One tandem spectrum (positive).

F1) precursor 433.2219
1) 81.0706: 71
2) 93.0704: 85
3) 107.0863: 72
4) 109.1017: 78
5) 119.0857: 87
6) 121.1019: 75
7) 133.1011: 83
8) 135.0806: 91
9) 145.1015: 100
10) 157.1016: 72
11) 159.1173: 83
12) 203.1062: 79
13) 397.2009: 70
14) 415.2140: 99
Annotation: Ion C24H33O7+, likely [M+H]+ of C24H32O7; structure open. Eluted at 7.9 min.
Annotated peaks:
- 415.2140: C24H31O6+
- 397.2009: C24H29O5+
- 159.1173: C12H15+
- 157.1016: C12H13+
- 135.0806: C9H11O+
- 121.1019: C9H13+
- 119.0857: C9H11+
- 109.1017: C8H13+
- 107.0863: C8H11+
- 93.0704: C7H9+
- 81.0706: C6H9+
Ranked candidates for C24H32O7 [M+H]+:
- Atranone T, CC1=CCC2=C(C(C)C)C(O)C(=O)OC2(C)CCC(C)=C2OC(=O)C3C2C1OC3(C)O 7%
- Atranone F, CC(=O)OC1C(C)=CCC2C(C(C)C)=CC(=O)OC2(C)CCC(C)=C2OC(=O)CC21O 3%
- none of these 90%

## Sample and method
Source given for the study: environmental samples
Instrument: Q Exactive
Preparation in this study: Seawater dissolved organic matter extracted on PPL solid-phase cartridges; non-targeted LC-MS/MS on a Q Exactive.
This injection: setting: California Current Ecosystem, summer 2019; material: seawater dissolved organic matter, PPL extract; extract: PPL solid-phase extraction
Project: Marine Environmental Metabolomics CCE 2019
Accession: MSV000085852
